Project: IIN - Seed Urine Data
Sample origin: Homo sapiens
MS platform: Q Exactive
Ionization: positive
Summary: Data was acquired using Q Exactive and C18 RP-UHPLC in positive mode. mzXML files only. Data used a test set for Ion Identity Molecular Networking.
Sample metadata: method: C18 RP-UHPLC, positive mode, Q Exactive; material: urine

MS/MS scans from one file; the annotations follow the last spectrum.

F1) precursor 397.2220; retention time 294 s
MZ=67.055 I=13 annotation=C5H7+
MZ=69.070 I=64 annotation=C5H9+
MZ=81.070 I=100 annotation=C6H9+
MZ=85.029 I=25 annotation=C4H5O2+
MZ=93.070 I=39 annotation=C7H9+
MZ=95.086 I=61 annotation=C7H11+
MZ=105.070 I=57 annotation=C8H9+
MZ=107.085 I=46 annotation=C8H11+
MZ=109.101 I=69 annotation=C8H13+
MZ=113.023 I=13 annotation=C5H5O3+
MZ=119.086 I=50 annotation=C9H11+
MZ=121.101 I=48 annotation=C9H13+
MZ=123.117 I=62 annotation=C9H15+
MZ=131.034 I=12 annotation=C5H7O4+
MZ=133.101 I=33 annotation=C10H13+
MZ=135.117 I=36 annotation=C10H15+
MZ=147.117 I=74 annotation=C11H15+
MZ=149.132 I=17 annotation=C11H17+
MZ=161.133 I=24 annotation=C12H17+
MZ=163.148 I=13 annotation=C12H19+
MZ=177.164 I=22 annotation=C13H21+
MZ=203.180 I=70 annotation=C15H23+ (C6H10O7 lost)
F2) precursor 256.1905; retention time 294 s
MZ=55.055 I=20 annotation=C4H7+
MZ=57.070 I=8 annotation=C4H9+ (C10H17NO3 lost)
MZ=67.055 I=4
MZ=69.070 I=9 annotation=C5H9+ (C9H17NO3 lost)
MZ=81.070 I=14 annotation=C6H9+ (C8H17NO3 lost)
MZ=83.086 I=9 annotation=C6H11+ (C8H15NO3 lost)
MZ=86.097 I=100 annotation=C5H12N+ (C9H14O3 lost)
MZ=93.070 I=4
MZ=95.086 I=13 annotation=C7H11+ (C7H15NO3 lost)
MZ=97.101 I=28 annotation=C7H13+ (C7H13NO3 lost)
MZ=105.070 I=4 annotation=C8H9+ (C6H17NO3 lost)
MZ=107.086 I=9 annotation=C8H11+ (C6H15NO3 lost)
MZ=109.101 I=8 annotation=C8H13+ (C6H13NO3 lost)
MZ=121.101 I=8 annotation=C9H13+ (C5H13NO3 lost)
MZ=125.096 I=10 annotation=C8H13O+ (C6H13NO2 lost)
MZ=132.102 I=85 annotation=C6H14NO2+ (C8H12O lost)
MZ=137.096 I=4 annotation=C9H13O+ (C5H13NO2 lost)
MZ=161.132 I=4
MZ=193.159 I=16 annotation=C13H21O+ (CH5NO2 lost)
MZ=210.185 I=5 annotation=C13H24NO+ (CH2O2 lost)
MZ=221.154 I=13 annotation=C14H21O2+ (H2O + NH3 lost)
MZ=256.191 I=22 annotation=precursor
F3) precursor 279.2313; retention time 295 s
MZ=67.055 I=58 annotation=C5H7+
MZ=69.070 I=26 annotation=C5H9+
MZ=81.070 I=100 annotation=C6H9+ (C12H22O2 lost)
MZ=83.086 I=18 annotation=C6H11+ (C12H20O2 lost)
MZ=93.070 I=36 annotation=C7H9+ (C11H22O2 lost)
MZ=95.085 I=84 annotation=C7H11+ (C11H20O2 lost)
MZ=107.085 I=34 annotation=C8H11+ (C10H20O2 lost)
MZ=109.101 I=51 annotation=C8H13+ (C10H18O2 lost)
MZ=120.081 I=21
MZ=121.101 I=31 annotation=C9H13+ (C9H18O2 lost)
MZ=123.117 I=37 annotation=C9H15+ (C9H16O2 lost)
MZ=131.085 I=9 annotation=C10H11+ (C8H20O2 lost)
MZ=135.117 I=19 annotation=C10H15+ (C8H16O2 lost)
MZ=145.101 I=20 annotation=C11H13+ (C7H18O2 lost)
MZ=149.024 I=23
MZ=149.096 I=61 annotation=C10H13O+ (C8H18O lost)
MZ=149.132 I=9 annotation=C11H17+ (C7H14O2 lost)
MZ=173.133 I=9
MZ=204.043 I=10
MZ=245.153 I=17
MZ=261.221 I=18 annotation=C18H29O+ (H2O lost)
MZ=279.231 I=84 annotation=precursor
F4) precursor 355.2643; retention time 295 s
MZ=81.070 I=22 annotation=C6H9+
MZ=85.029 I=21 annotation=C4H5O2+
MZ=93.070 I=7 annotation=C7H9+
MZ=95.086 I=20 annotation=C7H11+
MZ=105.070 I=10 annotation=C8H9+
MZ=107.086 I=14 annotation=C8H11+
MZ=109.101 I=8 annotation=C8H13+
MZ=119.086 I=10 annotation=C9H11+
MZ=121.101 I=8 annotation=C9H13+
MZ=131.086 I=7 annotation=C10H11+
MZ=133.101 I=13 annotation=C10H13+
MZ=135.117 I=7 annotation=C10H15+
MZ=145.101 I=13 annotation=C11H13+
MZ=147.117 I=11 annotation=C11H15+
MZ=157.101 I=7 annotation=C12H13+ (C12H22O2 lost)
MZ=159.117 I=15 annotation=C12H15+ (C12H20O2 lost)
MZ=171.117 I=7 annotation=C13H15+ (C11H20O2 lost)
MZ=185.133 I=6 annotation=C14H17+ (C10H18O2 lost)
MZ=199.148 I=11 annotation=C15H19+ (C9H16O2 lost)
MZ=213.164 I=16 annotation=C16H21+ (C8H14O2 lost)
MZ=227.181 I=6
MZ=355.264 I=100 annotation=precursor
F5) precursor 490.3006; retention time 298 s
MZ=67.055 I=17 annotation=C5H7+
MZ=81.070 I=26 annotation=C6H9+
MZ=93.070 I=13 annotation=C7H9+
MZ=95.085 I=26 annotation=C7H11+
MZ=107.085 I=14 annotation=C8H11+
MZ=109.101 I=19 annotation=C8H13+
MZ=119.086 I=9 annotation=C9H11+
MZ=121.101 I=23 annotation=C9H13+
MZ=123.117 I=16 annotation=C9H15+
MZ=131.086 I=14 annotation=C10H11+
MZ=135.117 I=13 annotation=C10H15+
MZ=141.018 I=19 annotation=C6H5O4+
MZ=149.096 I=23 annotation=C10H13O+
MZ=163.112 I=12 annotation=C11H15O+
MZ=167.106 I=22 annotation=C10H15O2+
MZ=187.111 I=16 annotation=C13H15O+
MZ=219.211 I=10 annotation=C16H27+
MZ=243.210 I=25 annotation=C18H27+
MZ=261.185 I=9 annotation=C17H25O2+
MZ=261.221 I=25 annotation=C18H29O+
MZ=279.231 I=100 annotation=C18H31O2+
MZ=315.195 I=20
F6) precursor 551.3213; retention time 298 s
MZ=81.070 I=14 annotation=C6H9+
MZ=95.086 I=12 annotation=C7H11+
MZ=107.085 I=12 annotation=C8H11+
MZ=109.101 I=4 annotation=C8H13+
MZ=133.101 I=4
MZ=135.117 I=15 annotation=C10H15+
MZ=147.117 I=5 annotation=C11H15+
MZ=149.133 I=11 annotation=C11H17+
MZ=161.132 I=6 annotation=C12H17+
MZ=163.149 I=6 annotation=C12H19+
MZ=175.148 I=4 annotation=C13H19+
MZ=215.180 I=16 annotation=C16H23+
MZ=229.195 I=4 annotation=C17H25+
MZ=243.211 I=5 annotation=C18H27+
MZ=247.169 I=6 annotation=C16H23O2+
MZ=321.257 I=16 annotation=C24H33+
MZ=339.269 I=27 annotation=C24H35O+
MZ=357.279 I=100 annotation=C24H37O2+ (C6H10O7 lost)
MZ=358.284 I=5
MZ=360.012 I=4
MZ=497.285 I=4
MZ=515.300 I=4 annotation=C30H43O7+ (2 H2O lost)
F7) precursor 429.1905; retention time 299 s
MZ=69.034 I=19 annotation=C4H5O+
MZ=81.034 I=5 annotation=C5H5O+
MZ=83.049 I=4
MZ=85.029 I=5 annotation=C4H5O2+
MZ=105.070 I=5 annotation=C8H9+
MZ=107.085 I=4 annotation=C8H11+
MZ=111.044 I=6 annotation=C6H7O2+
MZ=119.086 I=100 annotation=C9H11+
MZ=120.089 I=4
MZ=129.054 I=6 annotation=C6H9O3+
MZ=133.065 I=44 annotation=C9H9O+
MZ=135.080 I=7 annotation=C9H11O+
MZ=147.065 I=12 annotation=C6H11O4+
F8) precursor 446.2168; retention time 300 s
MZ=69.034 I=31 annotation=C4H5O+
MZ=83.049 I=6 annotation=C5H7O+
MZ=85.028 I=5 annotation=C4H5O2+
MZ=105.070 I=5 annotation=C8H9+
MZ=107.086 I=8 annotation=C8H11+
MZ=111.044 I=7 annotation=C6H7O2+
MZ=119.086 I=100 annotation=C9H11+
MZ=129.055 I=10 annotation=C6H9O3+
MZ=133.065 I=64 annotation=C9H9O+
MZ=135.080 I=16 annotation=C9H11O+
MZ=147.065 I=34 annotation=C6H11O4+
MZ=149.060 I=7 annotation=C9H9O2+
F9) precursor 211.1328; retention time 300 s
MZ=55.055 I=24 annotation=C4H7+ (C8H12O3 lost)
MZ=67.055 I=18 annotation=C5H7+ (C7H12O3 lost)
MZ=69.070 I=14 annotation=C5H9+ (C7H10O3 lost)
MZ=70.065 I=13
MZ=71.049 I=30 annotation=C4H7O+ (C8H12O2 lost)
MZ=81.070 I=62 annotation=C6H9+ (C6H10O3 lost)
MZ=83.086 I=36 annotation=C6H11+ (C6H8O3 lost)
MZ=85.065 I=12 annotation=C5H9O+ (C7H10O2 lost)
MZ=86.060 I=14
MZ=88.953 I=17
MZ=95.049 I=5 annotation=C6H7O+ (C6H12O2 lost)
MZ=95.085 I=16 annotation=C7H11+ (C5H8O3 lost)
MZ=105.033 I=10 annotation=C7H5O+ (C5H14O2 lost)
MZ=105.070 I=11 annotation=C8H9+ (C4H10O3 lost)
MZ=113.059 I=21 annotation=C6H9O2+ (C6H10O lost)
MZ=121.101 I=16 annotation=C9H13+ (C3H6O3 lost)
MZ=123.080 I=5 annotation=C8H11O+ (C4H8O2 lost)
MZ=123.117 I=100 annotation=C9H15+ (C3H4O3 lost)
MZ=147.025 I=6
MZ=147.117 I=19 annotation=C11H15+ (CH2O2 + H2O lost)
MZ=149.060 I=16 annotation=C9H9O2+ (C3H10O lost)
MZ=193.122 I=6 annotation=C12H17O2+ (H2O lost)
F10) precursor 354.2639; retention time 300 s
MZ=53.911 I=5
MZ=55.055 I=5 annotation=C4H7+
MZ=59.073 I=5
MZ=60.081 I=7 annotation=C3H10N+
MZ=61.040 I=9
MZ=67.055 I=6 annotation=C5H7+
MZ=81.070 I=17 annotation=C6H9+
MZ=84.044 I=8 annotation=C4H6NO+
MZ=85.028 I=100 annotation=C4H5O2+
MZ=93.070 I=6 annotation=C7H9+
MZ=95.086 I=24 annotation=C7H11+
MZ=105.070 I=5 annotation=C8H9+
MZ=109.101 I=31 annotation=C8H13+
MZ=119.086 I=5 annotation=C9H11+
MZ=123.117 I=6 annotation=C9H15+
MZ=133.101 I=10 annotation=C10H13+
MZ=135.116 I=6 annotation=C10H15+
MZ=169.902 I=5
MZ=247.165 I=5
MZ=308.901 I=11
MZ=317.859 I=5
MZ=354.265 I=46 annotation=precursor
F11) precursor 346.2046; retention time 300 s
MZ=55.055 I=10 annotation=C4H7+
MZ=67.055 I=20 annotation=C5H7+
MZ=69.070 I=17 annotation=C5H9+
MZ=81.070 I=49 annotation=C6H9+
MZ=83.086 I=22 annotation=C6H11+
MZ=85.028 I=15 annotation=C4H5O2+
MZ=93.070 I=17 annotation=C7H9+
MZ=95.085 I=59 annotation=C7H11+
MZ=97.101 I=18 annotation=C7H13+
MZ=105.070 I=10 annotation=C8H9+
MZ=107.086 I=22 annotation=C8H11+
MZ=109.101 I=61 annotation=C8H13+
MZ=119.085 I=29 annotation=C9H11+
MZ=122.027 I=18 annotation=C3H8NO2S+
MZ=123.117 I=32 annotation=C9H15+
MZ=133.101 I=30 annotation=C10H13+
MZ=147.117 I=17 annotation=C11H15+ (C6H17NO4S lost)
MZ=163.148 I=21 annotation=C12H19+ (C5H13NO4S lost)
MZ=165.164 I=100 annotation=C12H21+ (C5H11NO4S lost)
MZ=189.164 I=70 annotation=C14H21+ (C3H11NO4S lost)
MZ=207.174 I=47 annotation=C14H23O+ (C3H9NO3S lost)
MZ=346.206 I=18 annotation=precursor
F12) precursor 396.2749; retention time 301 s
MZ=60.081 I=17 annotation=C3H10N+
MZ=79.054 I=5 annotation=C6H7+
MZ=81.070 I=11 annotation=C6H9+
MZ=85.028 I=33 annotation=C4H5O2+
MZ=93.070 I=19 annotation=C7H9+
MZ=95.086 I=8 annotation=C7H11+
MZ=105.070 I=5 annotation=C8H9+
MZ=107.086 I=7 annotation=C8H11+
MZ=119.086 I=19 annotation=C9H11+
MZ=123.117 I=5 annotation=C9H15+
MZ=133.065 I=9 annotation=C9H9O+
MZ=133.101 I=6 annotation=C10H13+
MZ=144.102 I=6 annotation=C7H14NO2+
MZ=145.050 I=7 annotation=C6H9O4+
MZ=149.133 I=22 annotation=C11H17+
MZ=175.148 I=32 annotation=C13H19+
MZ=184.799 I=4
MZ=221.152 I=6
MZ=281.911 I=5
MZ=332.982 I=5
MZ=356.977 I=4
MZ=396.275 I=100 annotation=precursor
F13) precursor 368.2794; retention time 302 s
MZ=60.081 I=17 annotation=C3H10N+
MZ=69.070 I=43 annotation=C5H9+
MZ=81.070 I=5 annotation=C6H9+
MZ=83.086 I=4 annotation=C6H11+
MZ=85.028 I=100 annotation=C4H5O2+
MZ=95.086 I=10 annotation=C7H11+
MZ=97.101 I=9 annotation=C7H13+
MZ=109.101 I=15 annotation=C8H13+
MZ=111.117 I=3
MZ=123.116 I=3
MZ=143.095 I=4
MZ=144.102 I=3
MZ=171.065 I=12 annotation=C8H11O4+ (C13H27N lost)
MZ=189.163 I=8 annotation=C14H21+ (C7H17NO4 lost)
MZ=241.144 I=4
MZ=368.279 I=82 annotation=precursor
F14) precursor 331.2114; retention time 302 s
MZ=67.055 I=9 annotation=C5H7+
MZ=69.070 I=9 annotation=C5H9+
MZ=71.049 I=7 annotation=C4H7O+
MZ=81.070 I=44 annotation=C6H9+
MZ=83.086 I=10 annotation=C6H11+
MZ=85.028 I=9 annotation=C4H5O2+
MZ=93.070 I=9 annotation=C7H9+
MZ=95.085 I=100 annotation=C7H11+
MZ=99.044 I=13 annotation=C5H7O2+
MZ=107.085 I=4
MZ=109.101 I=20 annotation=C8H13+
MZ=119.085 I=10 annotation=C9H11+
MZ=121.101 I=8 annotation=C9H13+
MZ=133.101 I=9 annotation=C10H13+ (C7H18O6 lost)
MZ=135.117 I=9 annotation=C10H15+ (C7H16O6 lost)
MZ=137.096 I=4
MZ=137.132 I=7 annotation=C10H17+ (C7H14O6 lost)
MZ=149.059 I=13 annotation=C9H9O2+ (C8H22O4 lost)
MZ=151.148 I=32 annotation=C11H19+ (C6H12O6 lost)
MZ=161.133 I=46 annotation=C12H17+ (C5H14O6 lost)
MZ=179.143 I=55 annotation=C12H19O+ (C5H12O5 lost)
MZ=197.154 I=15 annotation=C12H21O2+ (C5H10O4 lost)
F15) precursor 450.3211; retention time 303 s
MZ=76.040 I=30 annotation=C2H6NO2+
MZ=107.085 I=9 annotation=C8H11+
MZ=121.101 I=11 annotation=C9H13+
MZ=123.117 I=7 annotation=C9H15+
MZ=133.101 I=7 annotation=C10H13+
MZ=147.117 I=11 annotation=C11H15+
MZ=149.132 I=11 annotation=C11H17+
MZ=158.081 I=26 annotation=C7H12NO3+
MZ=161.132 I=21 annotation=C12H17+
MZ=175.148 I=20 annotation=C13H19+
MZ=189.163 I=10 annotation=C14H21+
MZ=201.163 I=31 annotation=C15H21+
MZ=238.144 I=7 annotation=C13H20NO3+
MZ=273.169 I=7 annotation=C14H25O5+ (C12H19N lost)
MZ=321.257 I=31 annotation=C24H33+ (C2H11NO5 lost)
MZ=339.268 I=36 annotation=C24H35O+ (C2H9NO4 lost)
MZ=341.336 I=7
MZ=414.301 I=100 annotation=C26H40NO3+ (2 H2O lost)
MZ=415.301 I=21
MZ=431.239 I=46
MZ=432.245 I=12
MZ=432.307 I=7
F16) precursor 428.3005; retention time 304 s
MZ=60.081 I=16 annotation=C3H10N+
MZ=67.054 I=3
MZ=69.070 I=6 annotation=C5H9+
MZ=81.070 I=7 annotation=C6H9+
MZ=83.086 I=5 annotation=C6H11+
MZ=85.028 I=100 annotation=C4H5O2+
MZ=95.085 I=7 annotation=C7H11+
MZ=97.101 I=5 annotation=C7H13+
MZ=109.101 I=4 annotation=C8H13+
MZ=119.086 I=4
MZ=121.101 I=3
MZ=123.117 I=5 annotation=C9H15+
MZ=133.101 I=4 annotation=C10H13+
MZ=137.132 I=4 annotation=C10H17+
MZ=144.102 I=6 annotation=C7H14NO2+
MZ=147.117 I=3
MZ=203.179 I=14 annotation=C15H23+
MZ=221.190 I=14 annotation=C15H25O+
MZ=323.221 I=11 annotation=C19H31O4+ (C4H11NO2 lost)
MZ=369.227 I=9 annotation=C20H33O6+ (C3H9N lost)
MZ=428.300 I=96 annotation=precursor
F17) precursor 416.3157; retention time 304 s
MZ=76.039 I=100 annotation=C2H6NO2+
MZ=81.070 I=14 annotation=C6H9+
MZ=85.065 I=21 annotation=C5H9O+
MZ=95.085 I=10 annotation=C7H11+
MZ=105.070 I=7 annotation=C8H9+
MZ=107.085 I=11 annotation=C8H11+
MZ=109.101 I=9 annotation=C8H13+
MZ=121.101 I=9 annotation=C9H13+
MZ=133.101 I=7 annotation=C10H13+
MZ=135.117 I=13 annotation=C10H15+
MZ=147.117 I=9 annotation=C11H15+
MZ=149.132 I=9 annotation=C11H17+
MZ=159.117 I=6 annotation=C12H15+
MZ=161.132 I=11 annotation=C12H17+
MZ=187.148 I=8 annotation=C14H19+
MZ=213.164 I=12 annotation=C16H21+
MZ=215.179 I=7 annotation=C16H23+
MZ=227.179 I=7 annotation=C17H23+ (C9H19NO3 lost)
MZ=229.195 I=7 annotation=C17H25+ (C9H17NO3 lost)
MZ=323.273 I=40 annotation=C24H35+ (C2H7NO3 lost)
MZ=341.284 I=22 annotation=C24H37O+ (C2H5NO2 lost)
MZ=416.315 I=27 annotation=precursor
F18) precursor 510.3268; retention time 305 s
MZ=57.070 I=21 annotation=C4H9+
MZ=67.055 I=14 annotation=C5H7+
MZ=69.070 I=32 annotation=C5H9+
MZ=71.086 I=17 annotation=C5H11+
MZ=81.070 I=28 annotation=C6H9+
MZ=83.086 I=38 annotation=C6H11+
MZ=95.085 I=30 annotation=C7H11+
MZ=97.101 I=47 annotation=C7H13+
MZ=107.085 I=8 annotation=C8H11+
MZ=109.101 I=29 annotation=C8H13+
MZ=111.116 I=30 annotation=C8H15+
MZ=123.117 I=8 annotation=C9H15+
MZ=133.101 I=8 annotation=C10H13+
MZ=141.018 I=22 annotation=C6H5O4+
MZ=155.143 I=14 annotation=C10H19O+
MZ=175.148 I=14 annotation=C13H19+
MZ=245.226 I=39 annotation=C18H29+
MZ=263.237 I=50 annotation=C18H31O+
MZ=281.247 I=52 annotation=C18H33O2+
MZ=299.258 I=100 annotation=C18H35O3+
MZ=317.178 I=25
MZ=335.187 I=30
F19) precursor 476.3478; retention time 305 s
MZ=55.055 I=7 annotation=C4H7+
MZ=57.070 I=5 annotation=C4H9+
MZ=69.070 I=7 annotation=C5H9+
MZ=76.039 I=100 annotation=C2H6NO2+
MZ=81.070 I=24 annotation=C6H9+
MZ=83.086 I=10 annotation=C6H11+
MZ=85.065 I=22 annotation=C5H9O+
MZ=95.085 I=21 annotation=C7H11+
MZ=97.101 I=8 annotation=C7H13+
MZ=105.070 I=5 annotation=C8H9+
MZ=109.101 I=7 annotation=C8H13+
MZ=119.085 I=13 annotation=C9H11+
MZ=121.101 I=7 annotation=C9H13+
MZ=123.117 I=6 annotation=C9H15+
MZ=141.018 I=7 annotation=C6H5O4+
MZ=161.133 I=7 annotation=C12H17+
MZ=175.147 I=6 annotation=C13H19+
MZ=301.216 I=7 annotation=C20H29O2+ (C7H17N3O2 lost)
MZ=323.273 I=37 annotation=C24H35+ (C3H11N3O4 lost)
MZ=341.282 I=23 annotation=C22H35N3+•
MZ=384.197 I=5
MZ=416.315 I=97 annotation=C26H42NO3+ (CH4N2O lost)
F20) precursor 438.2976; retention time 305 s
MZ=121.028 I=23 annotation=C7H5O2+
MZ=123.118 I=3
MZ=139.039 I=100 annotation=C7H7O3+
MZ=162.112 I=9 annotation=C7H16NO3+
MZ=438.299 I=37 annotation=precursor
F21) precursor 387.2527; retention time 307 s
MZ=81.070 I=9 annotation=C6H9+
MZ=83.049 I=4
MZ=95.085 I=8 annotation=C7H11+
MZ=97.065 I=8 annotation=C6H9O+
MZ=109.101 I=5 annotation=C8H13+
MZ=122.027 I=11
MZ=155.085 I=21 annotation=C12H11+
MZ=157.101 I=8 annotation=C12H13+
MZ=169.101 I=5 annotation=C13H13+
MZ=173.096 I=18 annotation=C12H13O+
MZ=183.117 I=15 annotation=C14H15+
MZ=197.132 I=4 annotation=C15H17+ (C9H18O4 lost)
MZ=209.133 I=8 annotation=C16H17+ (C8H18O4 lost)
MZ=210.140 I=10
MZ=229.108 I=8
MZ=293.189 I=11 annotation=C21H25O+ (C3H10O3 lost)
MZ=311.200 I=30 annotation=C21H27O2+ (C3H8O2 lost)
MZ=333.223 I=9 annotation=C24H29O+ (3 H2O lost)
MZ=351.231 I=13 annotation=C24H31O2+ (2 H2O lost)
MZ=369.242 I=100 annotation=C24H33O3+ (H2O lost)
MZ=370.245 I=14
MZ=387.253 I=26 annotation=precursor
F22) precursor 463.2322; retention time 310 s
MZ=73.029 I=5 annotation=C3H5O2+
MZ=85.028 I=20 annotation=C4H5O2+
MZ=95.013 I=10 annotation=C5H3O2+
MZ=103.039 I=4 annotation=C4H7O3+
MZ=113.023 I=10 annotation=C5H5O3+
MZ=131.034 I=8 annotation=C5H7O4+
MZ=141.018 I=70 annotation=C6H5O4+
MZ=149.060 I=9 annotation=C9H9O2+
MZ=159.029 I=7 annotation=C6H7O5+
MZ=163.075 I=9 annotation=C10H11O2+
MZ=165.091 I=14 annotation=C10H13O2+
MZ=191.106 I=100 annotation=C12H15O2+
MZ=192.110 I=5
MZ=203.106 I=3
MZ=205.122 I=83 annotation=C13H17O2+
MZ=206.126 I=4
MZ=217.122 I=25 annotation=C14H17O2+
MZ=231.138 I=6 annotation=C15H19O2+
MZ=245.153 I=14 annotation=C16H21O2+
MZ=285.184 I=5 annotation=C19H25O2+ (C6H10O6 lost)
MZ=287.200 I=48 annotation=C19H27O2+ (C6H8O6 lost)
MZ=288.203 I=4
F23) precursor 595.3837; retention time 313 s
MZ=69.070 I=7 annotation=C5H9+
MZ=81.070 I=20 annotation=C6H9+
MZ=95.085 I=21 annotation=C7H11+
MZ=107.086 I=9 annotation=C8H11+
MZ=109.101 I=34 annotation=C8H13+
MZ=121.101 I=11 annotation=C9H13+
MZ=123.117 I=19 annotation=C9H15+
MZ=127.112 I=32 annotation=C8H15O+
MZ=135.117 I=9 annotation=C10H15+
MZ=141.018 I=54 annotation=C6H5O4+
MZ=149.133 I=8 annotation=C11H17+
MZ=161.132 I=8 annotation=C12H17+
MZ=163.148 I=16 annotation=C12H19+
MZ=177.164 I=18 annotation=C13H21+
MZ=180.102 I=8
MZ=189.163 I=9 annotation=C14H21+
MZ=201.164 I=19 annotation=C15H21+
MZ=215.180 I=19 annotation=C16H23+
MZ=255.211 I=10 annotation=C19H27+
MZ=309.258 I=18 annotation=C23H33+
MZ=365.320 I=62 annotation=C27H41+
MZ=383.330 I=100 annotation=C27H43O+
F24) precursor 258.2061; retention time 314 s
MZ=57.070 I=23 annotation=C4H9+
MZ=86.096 I=100 annotation=C5H12N+ (C9H16O3 lost)
MZ=109.101 I=4 annotation=C8H13+ (C6H15NO3 lost)
MZ=127.112 I=5 annotation=C8H15O+ (C6H13NO2 lost)
MZ=132.102 I=79 annotation=C6H14NO2+ (C8H14O lost)
MZ=240.269 I=4
F25) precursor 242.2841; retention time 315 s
MZ=57.070 I=15 annotation=C4H9+ (C12H27N lost)
MZ=71.086 I=18 annotation=C5H11+ (C11H25N lost)
MZ=116.974 I=2
MZ=130.159 I=10 annotation=C8H20N+ (C8H16 lost)
MZ=131.974 I=2
MZ=132.969 I=5
MZ=149.985 I=1
MZ=150.980 I=2
MZ=159.969 I=2
MZ=160.964 I=5
MZ=177.979 I=3
MZ=178.975 I=7
MZ=191.983 I=1
MZ=201.992 I=1
MZ=242.284 I=100 annotation=precursor

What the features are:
F1 (397.2220): Composition C21H33O7+; not identified further.
F2 (256.1905): Composition C14H26NO3+; not identified further. Class: Carboxylic acids and derivatives.
F3 (279.2313): Level 4: C18H31O2+. Co-elutes with F5, which gives this ion as a fragment: possibly formed in the source.
F4 (355.2643): Composition C24H35O2+; not identified further. Class: Steroids and steroid derivatives.
Possible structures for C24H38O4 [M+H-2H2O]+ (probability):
Apocholic acid, CC(CCC(=O)O)C1CCC2=C3CCC4CC(O)CCC4(C)C3CC(O)C21C: 0.27
CC(CCC(=O)O)C1CCC2C3C(O)CC4CCC=CC4(C)C3CC(O)C12C: 0.11
something else: 0.62
F5 (490.3006): Ion C24H44NO9+, likely [M+NH4]+ of C24H40O9; structure open. Class: Fatty Acyls.
F6 (551.3213): Composition C30H47O9+; not identified further.
F7 (429.1905): Composition C24H29O7+; not identified further.
F8 (446.2168): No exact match. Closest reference: Eplerenone, COC(=O)C1C=C2CC(=O)CCC2(C)C23OC2CC2(C)C(CCC24CCC(=O)O4)C13 ([M+NH4]+ 432.2381), shifted by +13.9793 (+O -H2). That gives C24H28O7 ([M+NH4]+). Reads as CH2 oxidized to a carbonyl. The formula is firmer than the structure.
F9 (211.1328): Precursor ion composition C12H19O3+; no structure assigned.
F10 (354.2639): Composition C20H36NO4+; not identified further. Class: Fatty Acyls.
F11 (346.2046): Composition C17H32NO4S+; not identified further.
F12 (396.2749): [M+H]+ of CAR 15:3;O, C22H37NO5 (rule-based lipid annotation). Only the carbons, unsaturation and extra oxygens of the chain are known.
F13 (368.2794): Composition C21H38NO4+; not identified further. Class: Fatty Acyls.
F14 (331.2114): Ion C17H31O6+, likely [M+H]+ of C17H30O6; structure open.
F15 (450.3211): [M+H]+ of C26H43NO5: Glycoursodeoxycholic acid, CC(CCC(=O)NCC(=O)O)C1CCC2C3C(O)CC4CC(O)CCC4(C)C3CCC12C, or an isomer much like it. Class: Steroids and steroid derivatives.
Possible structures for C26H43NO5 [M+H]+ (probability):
glycodeoxycholic acid, CC(CCC(=O)NCC(=O)O)C1CCC2C3CCC4CC(O)CCC4(C)C3CC(O)C12C: 0.30
Glycoursodeoxycholic acid, CC(CCC(=O)NCC(=O)O)C1CCC2C3C(O)CC4CC(O)CCC4(C)C3CCC12C: 0.11
something else: 0.59
F16 (428.3005): Fragments are those of a acylcarnitine. Mass fits CAR 16:2;O2, C23H41NO6, as [M+H]+. The places of the oxygens and of any double bond are not determined.
F17 (416.3157): Composition C26H42NO3+; not identified further. Class: Steroids and steroid derivatives.
F18 (510.3268): Ion C24H48NO10+, likely [M+NH4]+ of C24H44O10; structure open.
F19 (476.3478): Ion C27H46N3O4+, likely [M+H]+ of C27H45N3O4; structure open. Class: Steroids and steroid derivatives.
Possible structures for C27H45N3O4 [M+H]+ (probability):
CC(CCC(=O)NCC(=O)O)C1CCC2C3CCC4CC(NC(N)=O)CCC4(C)C3CCC12C (in silico): 0.15
something else: 0.85
F20 (438.2976): Composition C26H41NNaO3+; not identified further. This ion alone may not settle the call.
F21 (387.2527): Composition C24H35O4+; not identified further. Class: Steroids and steroid derivatives.
F22 (463.2322): Composition C25H35O8+; not identified further.
F23 (595.3837): Composition C33H55O9+; not identified further. Class: Steroids and steroid derivatives.
F24 (258.2061): [M+H]+, C14H27NO3, CCCCCCCC(=O)NC(CC(C)C)C(=O)O, Leu-C8:0 [level 2] Regioisomers cannot be ruled out by MS2.
F25 (242.2841): Composition C16H36N+; not identified further. Class: Organonitrogen compounds.
